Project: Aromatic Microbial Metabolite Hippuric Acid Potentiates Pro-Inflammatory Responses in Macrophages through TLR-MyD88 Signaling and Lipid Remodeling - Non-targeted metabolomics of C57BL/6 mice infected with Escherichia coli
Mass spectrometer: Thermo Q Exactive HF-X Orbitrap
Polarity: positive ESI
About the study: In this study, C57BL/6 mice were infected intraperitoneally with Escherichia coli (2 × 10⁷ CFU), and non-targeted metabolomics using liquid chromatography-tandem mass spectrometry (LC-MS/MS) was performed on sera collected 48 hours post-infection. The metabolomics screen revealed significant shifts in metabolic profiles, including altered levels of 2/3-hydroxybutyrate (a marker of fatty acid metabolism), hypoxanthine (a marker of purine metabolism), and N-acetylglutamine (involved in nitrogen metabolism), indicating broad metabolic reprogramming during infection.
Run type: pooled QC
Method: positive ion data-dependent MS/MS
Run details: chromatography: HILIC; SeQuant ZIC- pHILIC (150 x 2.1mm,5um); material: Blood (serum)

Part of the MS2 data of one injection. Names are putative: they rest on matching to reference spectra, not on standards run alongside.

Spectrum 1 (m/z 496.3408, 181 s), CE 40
m=60.0811 h=9 [C3H10N+], m=71.0732 h=4, m=86.0967 h=34 [C5H12N+], m=98.9844 h=2, m=104.1073 h=72 [C5H14NO+]
m=125.0002 h=24 [C2H6O4P+], m=184.0739 h=100 [C5H15NO4P+], m=478.3299 h=12 [C24H49NO6P+], m=496.3409 h=66 [precursor]
-> Lipid: LPC 16:0 (C24H50NO7P, [M+H]+).

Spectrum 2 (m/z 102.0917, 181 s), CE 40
m=58.0655 h=26 [C3H8N+], m=60.0813 h=12 [C3H10N+], m=70.9476 h=4, m=74.0967 h=11 [C4H12N+], m=74.1012 h=4
m=84.0811 h=62 [C5H10N+], m=102.0917 h=100 [precursor]
-> Composition C5H12NO+; not identified further. Confidence 1.00.

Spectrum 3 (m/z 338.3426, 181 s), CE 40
m=55.0546 h=15 [C4H7+], m=57.0703 h=22 [C4H9+], m=67.0545 h=9, m=69.0702 h=32 [C5H9+], m=71.0857 h=12 [C5H11+]
m=81.0700 h=17 [C6H9+], m=83.0859 h=27 [C6H11+], m=93.0700 h=12 [C7H9+], m=95.0856 h=21 [C7H11+], m=97.1014 h=20 [C7H13+]
m=111.1169 h=9 [C8H15+], m=114.0918 h=10 [C6H12NO+], m=121.1015 h=10 [C9H13+], m=135.1172 h=10 [C10H15+], m=299.0617 h=12
m=303.3073 h=10, m=321.3186 h=21, m=338.3419 h=100 [precursor]
-> [M+H]+ of C22H43NO. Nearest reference: FA 22:1 amide; the fit is partial. Double-bond position and branching are not determined. Belongs to fatty acid amide.

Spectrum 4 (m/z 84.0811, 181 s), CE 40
m=56.0499 h=15 [C3H6N+], m=67.0548 h=3 [C5H7+], m=69.0576 h=4, m=84.0810 h=100 [precursor]
-> Composition C5H10N+; not identified further. May be an in-source fragment. Confidence 1.00.

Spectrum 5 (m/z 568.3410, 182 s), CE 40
m=60.0811 h=11 [C3H10N+], m=71.0732 h=5, m=86.0967 h=43 [C5H12N+], m=98.9846 h=3, m=104.1073 h=73 [C5H14NO+]
m=125.0002 h=28 [C2H6O4P+], m=184.0739 h=100 [C5H15NO4P+], m=550.3316 h=7 [C30H49NO6P+], m=568.3411 h=35 [precursor]
-> [M+H]+ of LPC 22:6, C30H50NO7P (rule-based lipid annotation).

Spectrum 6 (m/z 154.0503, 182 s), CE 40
m=80.0498 h=1 [C5H6N+], m=92.0498 h=6 [C6H6N+], m=93.0532 h=2, m=95.0606 h=7, m=108.0449 h=3 [C6H6NO+]
m=108.0812 h=1, m=109.0481 h=1, m=111.0637 h=1, m=112.0871 h=2, m=126.0549 h=1 [C6H8NO2+]
m=127.0588 h=1, m=136.0397 h=15 [C7H6NO2+], m=136.0872 h=1, m=137.0435 h=8, m=154.0502 h=100 [precursor]
-> C7H8NO3+; most likely C7H7NO3 as [M+H]+. No structure assigned. Confidence 0.94.
Possible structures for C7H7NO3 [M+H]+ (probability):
  5-Aminosalicylic acid, Nc1ccc(O)c(C(=O)O)c1, p=0.36
  not listed, p=0.64

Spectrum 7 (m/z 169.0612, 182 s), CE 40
m=81.0699 h=8 [C6H9+], m=84.0446 h=5 [C4H6NO+], m=89.0597 h=4, m=90.0631 h=4, m=95.0604 h=6 [C5H7N2+]
m=95.0856 h=4, m=96.0685 h=9, m=97.0763 h=30 [C5H9N2+], m=109.0653 h=13, m=109.1014 h=3
m=123.0556 h=100 [C6H7N2O+], m=123.0804 h=8, m=124.1121 h=4, m=125.0713 h=52 [C6H9N2O+], m=151.1123 h=3
m=152.0346 h=3, m=152.1002 h=5, m=169.0608 h=33 [precursor]
-> C7H9N2O3+; most likely C7H8N2O3 as [M+H]+. No structure assigned. Confidence 0.95.

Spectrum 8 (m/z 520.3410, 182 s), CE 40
m=60.0812 h=9 [C3H10N+], m=67.0544 h=2, m=71.0731 h=4, m=81.0700 h=2, m=86.0966 h=38 [C5H12N+]
m=104.1072 h=71 [C5H14NO+], m=125.0001 h=25 [C2H6O4P+], m=184.0738 h=100 [C5H15NO4P+], m=502.3311 h=9 [C26H49NO6P+], m=520.3409 h=60 [precursor]
-> [M+H]+ of LPC 18:2, C26H50NO7P (rule-based lipid annotation).

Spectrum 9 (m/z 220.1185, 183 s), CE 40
m=57.0703 h=6 [C4H9+], m=59.0495 h=6 [C3H7O+], m=67.0548 h=6 [C5H7+], m=69.0700 h=6 [C5H9+], m=70.0290 h=6 [C3H4NO+]
m=72.0444 h=12 [C3H6NO+], m=85.0651 h=10 [C5H9O+], m=90.0552 h=100 [C3H8NO2+], m=98.0240 h=19 [C4H4NO2+], m=103.0758 h=7 [C5H11O2+ (piece *C(O)C(C)(C)CO)]
m=116.0346 h=15 [C4H6NO3+ (piece *C(=O)NCCC(=O)O)], m=124.0758 h=19 [C7H10NO+], m=142.0870 h=9 [C7H12NO2+], m=161.0968 h=13, m=184.0969 h=24 [C9H14NO3+]
m=202.1079 h=40 [C9H16NO4+], m=205.1593 h=36, m=220.1170 h=66 [precursor]
-> [M+H]+ of pantothenic acid (C9H17NO5); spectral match. CC(C)(CO)C(O)C(=O)NCCC(=O)O. Belongs to Organic oxygen compounds / Organooxygen compounds.

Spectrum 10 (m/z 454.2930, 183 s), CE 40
m=57.0702 h=26 [C4H9+], m=62.0604 h=10 [C2H8NO+], m=71.0855 h=12 [C5H11+], m=72.0445 h=34 [C3H6NO+], m=86.0965 h=12 [C5H12N+]
m=94.0130 h=10 [CH4NO4+], m=104.1073 h=24 [C5H14NO+], m=159.0772 h=100, m=184.0742 h=15 [C5H15NO4P+], m=304.2298 h=18
m=307.1299 h=13, m=313.2741 h=83 [C19H37O3+], m=325.1407 h=65
-> The ion is best explained as C21H45NO7P+.

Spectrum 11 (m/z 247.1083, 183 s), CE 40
m=100.0760 h=14, m=102.0917 h=19, m=103.0951 h=12, m=118.0653 h=14 [C8H8N+], m=130.0658 h=54 [C9H8N+]
m=132.0812 h=29 [C9H10N+], m=144.0810 h=12 [C10H10N+], m=146.0602 h=53 [C9H8NO+], m=146.1175 h=12, m=147.1217 h=12
m=159.0922 h=96 [C10H11N2+], m=170.0606 h=19 [C11H8NO+], m=188.0712 h=100 [C11H10NO2+], m=201.1028 h=75 [C12H13N2O+], m=205.0977 h=30 [C11H13N2O2+]
m=229.0122 h=15, m=229.0977 h=19 [C13H13N2O2+], m=230.9913 h=12
-> C13H14N2O3, [M+H]+: N-Acetyltryptophan or an isomer (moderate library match). CC(=O)NC(Cc1c[nH]c2ccccc12)C(=O)O. Belongs to Organic acids and derivatives > Carboxylic acids and derivatives.

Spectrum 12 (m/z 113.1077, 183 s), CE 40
m=53.0389 h=5 [C4H5+], m=58.0656 h=6 [C3H8N+], m=70.0654 h=100 [C4H8N+], m=70.9526 h=5, m=96.0811 h=98 [C6H10N+]
m=113.1077 h=71 [precursor]
-> Composition C6H13N2+; not identified further. Confidence 1.00.

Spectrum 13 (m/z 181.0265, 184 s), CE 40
m=55.0546 h=8 [C4H7+], m=65.0389 h=1 [C5H5+], m=71.0493 h=6 [C4H7O+], m=83.0494 h=18 [C5H7O+], m=93.0702 h=1
m=98.9845 h=9 [H4O4P+], m=106.0371 h=2, m=107.0496 h=1, m=107.0861 h=1, m=110.9845 h=1 [CH4O4P+]
m=121.1014 h=2, m=123.0811 h=3, m=135.0563 h=3, m=135.0809 h=4, m=135.1175 h=1
m=151.0165 h=4 [C4H8O4P+], m=163.1119 h=1, m=181.0265 h=100 [precursor]
-> Composition C5H10O5P+; not identified further. Confidence 0.96.
Possible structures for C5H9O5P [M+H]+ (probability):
  O=P12OCC(CO)(CO1)CO2, p=0.31
  O=P1(O)OCC2(COC2)CO1 (in silico), p=0.06
  not listed, p=0.63

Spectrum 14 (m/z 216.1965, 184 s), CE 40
m=57.0703 h=3 [C4H9+], m=70.0654 h=5 [C4H8N+], m=76.0396 h=3 [C2H6NO2+], m=76.0759 h=26 [C3H10NO+], m=81.0702 h=8 [C6H9+]
m=84.0810 h=7 [C5H10N+], m=85.0649 h=5 [C5H9O+], m=95.0859 h=6 [C7H11+], m=99.0806 h=9 [C6H11O+], m=111.0442 h=4
m=112.0761 h=12 [C6H10NO+], m=116.1073 h=59 [C6H14NO+], m=123.1166 h=3 [C9H15+], m=141.0919 h=2, m=155.0707 h=4
m=173.0812 h=3, m=198.1130 h=3, m=216.1964 h=100 [precursor]
-> C12H26NO2+; most likely C12H25NO2 as [M+H]+. No structure assigned. Confidence 0.97.
Possible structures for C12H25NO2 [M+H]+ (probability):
  1-(2-methoxyethyl)-2,2,6,6-tetramethylpiperidin-4-ol, COCCN1C(C)(C)CC(O)CC1(C)C, p=0.11
  not listed, p=0.89

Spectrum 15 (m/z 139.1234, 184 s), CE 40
m=70.0652 h=3 [C4H8N+], m=81.0700 h=1 [C6H9+], m=85.0612 h=1, m=98.0968 h=7 [C6H12N+], m=110.0842 h=1
m=111.0921 h=9 [C6H11N2+], m=139.1234 h=100 [precursor]
-> Composition C8H15N2+; not identified further. Confidence 1.00.

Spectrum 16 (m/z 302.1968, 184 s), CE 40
m=58.0655 h=20 [C3H8N+], m=62.0603 h=3 [C2H8NO+], m=81.0702 h=17 [C6H9+], m=84.0810 h=6 [C5H10N+], m=85.0285 h=4 [C4H5O2+]
m=85.0649 h=3 [C5H9O+], m=95.0856 h=4 [C7H11+], m=99.0807 h=5 [C6H11O+], m=101.0235 h=2 [C4H5O3+], m=102.0917 h=51 [C5H12NO+]
m=123.1172 h=18 [C9H15+], m=128.1070 h=2 [C7H14NO+], m=141.0188 h=3 [C6H5O4+], m=145.0501 h=9 [C6H9O4+], m=156.1385 h=2 [C9H18NO+]
m=162.0770 h=4 [C6H12NO4+], m=202.1077 h=11 [C9H16NO4+], m=302.1967 h=100 [precursor]
-> C15H28NO5+; most likely C15H27NO5 as [M+H]+. No structure assigned. Confidence 0.85.

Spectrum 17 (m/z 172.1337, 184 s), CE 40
m=55.0547 h=8 [C4H7+], m=57.0703 h=10 [C4H9+], m=67.0545 h=64 [C5H7+], m=69.0702 h=61 [C5H9+], m=76.0395 h=48
m=81.0700 h=12 [C6H9+], m=83.0858 h=9 [C6H11+], m=95.0857 h=9 [C7H11+], m=97.0650 h=9 [C6H9O+], m=109.1016 h=100 [C8H13+]
m=111.0443 h=7, m=125.1079 h=8, m=126.0927 h=18, m=126.1115 h=48, m=130.0871 h=7
m=137.0961 h=7 [C9H13O+], m=154.0866 h=12, m=155.1067 h=20 [C9H15O2+]
-> Composition C9H18NO2+; not identified further. Confidence 1.00.

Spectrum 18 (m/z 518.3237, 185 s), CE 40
m=57.0703 h=3 [C4H9+], m=60.0810 h=6 [C3H10N+], m=71.0733 h=4, m=71.0857 h=4 [C5H11+], m=86.0966 h=31 [C5H12N+]
m=104.1073 h=100 [C5H14NO+], m=125.0004 h=9, m=146.9822 h=15 [C2H5NaO4P+], m=184.0738 h=42, m=313.2743 h=9 [C19H37O3+]
m=459.2488 h=43 [C21H41NaO7P+], m=500.3157 h=3, m=518.3240 h=58 [precursor]
-> Level 3: C24H50NO7P | [M+Na]+ | LPC 16:0 or isomer. Class: lysophosphatidylcholine.

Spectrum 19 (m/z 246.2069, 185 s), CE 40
m=57.0703 h=4 [C4H9+], m=59.0497 h=2 [C3H7O+], m=60.0811 h=2 [C3H10N+], m=62.0603 h=6 [C2H8NO+], m=73.0286 h=9 [C3H5O2+]
m=81.0703 h=3 [C6H9+], m=84.0811 h=6 [C5H10N+], m=85.0287 h=53 [C4H5O2+], m=85.0652 h=8 [C5H9O+], m=102.0917 h=30 [C5H12NO+]
m=106.0866 h=14 [C4H12NO2+], m=123.1175 h=4 [C9H15+], m=129.0715 h=2, m=144.1019 h=1, m=146.1180 h=29 [C7H16NO2+]
m=159.0924 h=2, m=187.0975 h=5, m=246.2074 h=100 [precursor]
-> Composition C13H28NO3+; not identified further. Confidence 0.98.
Possible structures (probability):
  CC1(C)CC(O)CC(C)(C)N1CCOCCO as [M+H]+ (in silico), p=0.13
  CC1(C)CC(O)CC(C)(C)[N+]1(CCO)CCO as [M]+, p=0.04
  CC1(C)CC(OCCO)CC(C)(C)N1CCO as [M+H]+, p=0.03
  not listed, p=0.80

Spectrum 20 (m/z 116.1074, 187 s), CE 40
m=70.0655 h=23 [C4H8N+], m=71.0494 h=14 [C4H7O+], m=71.0858 h=6 [C5H11+], m=72.0811 h=29 [C4H10N+], m=74.9278 h=14
m=81.0703 h=8 [C6H9+], m=85.0287 h=10, m=92.8969 h=6, m=98.0968 h=100 [C6H12N+], m=116.1074 h=59 [precursor]
-> Composition C6H14NO+; not identified further. May be an in-source fragment. Confidence 1.00.

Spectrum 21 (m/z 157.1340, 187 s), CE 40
m=58.0655 h=5 [C3H8N+], m=69.0702 h=3, m=70.0654 h=23 [C4H8N+], m=72.0810 h=7 [C4H10N+], m=74.9278 h=18
m=74.9378 h=5, m=88.0758 h=5 [C4H10NO+], m=96.0811 h=21 [C6H10N+], m=98.0604 h=5 [C5H8NO+], m=103.9543 h=3
m=113.1076 h=100 [C6H13N2+], m=114.0916 h=12 [C6H12NO+], m=115.0870 h=3, m=115.9544 h=30, m=115.9643 h=12
m=116.9620 h=4, m=133.9652 h=18, m=157.1335 h=11 [precursor]
-> Composition C8H17N2O+; not identified further. Confidence 0.95.

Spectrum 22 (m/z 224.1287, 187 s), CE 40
m=58.0655 h=9 [C3H8N+], m=60.0812 h=4 [C3H10N+], m=79.0545 h=16 [C6H7+], m=91.0545 h=14 [C7H7+], m=93.0702 h=52 [C7H9+]
m=95.0493 h=5 [C6H7O+], m=119.0494 h=13 [C8H7O+], m=120.0447 h=5 [C7H6NO+], m=121.0651 h=18 [C8H9O+], m=123.0445 h=6 [C7H7O2+]
m=136.0761 h=55 [C8H10NO+], m=150.0269 h=6, m=165.0551 h=43 [C9H9O3+], m=178.0330 h=4, m=178.0866 h=12 [C10H12NO2+]
m=182.0816 h=13 [C9H12NO3+], m=210.0121 h=3, m=224.1286 h=100 [precursor]
-> Composition C12H18NO3+; not identified further. Confidence 1.00.

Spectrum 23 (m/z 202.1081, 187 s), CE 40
m=57.0702 h=3, m=62.0603 h=29 [C2H8NO+], m=81.0702 h=4 [C6H9+], m=84.0811 h=5 [C5H10N+], m=85.0652 h=11 [C5H9O+]
m=102.0916 h=100 [C5H12NO+], m=123.1171 h=6, m=146.1178 h=2, m=202.1082 h=2 [precursor]
-> Composition C9H16NO4+; not identified further. Confidence 1.00.

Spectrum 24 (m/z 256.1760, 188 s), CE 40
m=59.0495 h=6 [C3H7O+], m=88.0755 h=5, m=89.0600 h=84 [C4H9O2+], m=98.0966 h=11, m=112.0504 h=9
m=133.0862 h=36 [C6H13O3+], m=156.1386 h=9 [C9H18NO+], m=165.1389 h=6, m=174.1493 h=50 [C9H20NO2+], m=193.1346 h=16
m=212.0962 h=11, m=221.0600 h=6, m=239.1499 h=100 [C10H23O6+]
-> Composition C10H26NO6+; not identified further. Confidence 1.00.

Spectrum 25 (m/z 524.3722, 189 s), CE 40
m=60.0811 h=9 [C3H10N+], m=71.0732 h=3, m=86.0967 h=38 [C5H12N+], m=98.9844 h=2, m=104.1073 h=70 [C5H14NO+]
m=125.0002 h=24 [C2H6O4P+], m=184.0738 h=100 [C5H15NO4P+], m=506.3602 h=8, m=524.3718 h=50 [precursor]
-> Lipid: LPC 18:0 (C26H54NO7P, [M+H]+).

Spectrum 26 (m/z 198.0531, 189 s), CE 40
m=74.9277 h=5, m=83.0495 h=5 [C5H7O+], m=86.0600 h=5, m=95.0605 h=2, m=95.0855 h=4
m=98.9845 h=3, m=115.9546 h=17, m=133.9648 h=10, m=140.0711 h=3, m=152.1070 h=8
m=180.1026 h=4, m=181.0266 h=100 [C5H10O5P+], m=198.0549 h=3 [precursor]
-> Composition C5H13NO5P+; not identified further. This ion alone may not settle the call. Confidence 0.94.

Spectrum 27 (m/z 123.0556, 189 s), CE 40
m=78.0343 h=2 [C5H4N+], m=80.0497 h=16 [C5H6N+], m=81.0702 h=1, m=94.9097 h=1, m=96.0446 h=4 [C5H6NO+]
m=106.0290 h=1 [C6H4NO+], m=123.0556 h=100 [precursor]
-> Composition C6H7N2O+; not identified further. Likely class: Pyridines and derivatives. Confidence 1.00.

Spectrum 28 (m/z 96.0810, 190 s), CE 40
m=68.0495 h=3 [C4H6N+], m=79.0545 h=8 [C6H7+], m=80.0497 h=3 [C5H6N+], m=81.0576 h=17, m=94.0653 h=3
m=96.0810 h=100 [precursor]
-> Composition C6H10N+; not identified further. Confidence 1.00.

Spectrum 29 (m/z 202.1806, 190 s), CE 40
m=57.0702 h=2, m=62.0604 h=17 [C2H8NO+], m=81.0700 h=2 [C6H9+], m=84.0810 h=4 [C5H10N+ tetrahydropyridinium (piperidine type)], m=85.0651 h=6 [C5H9O+]
m=98.0240 h=1, m=102.0916 h=55 [C5H12NO+], m=123.1168 h=2 [C9H15+], m=146.1175 h=1 [C7H16NO2+], m=202.1806 h=100 [precursor]
-> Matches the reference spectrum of 4-Hydroxy-1-(2-hydroxyethyl)-2,2,6,6-tetramethylpiperidine. Formula C11H23NO2, ion [M+H]+, structure CC1(C)CC(O)CC(C)(C)N1CCO.
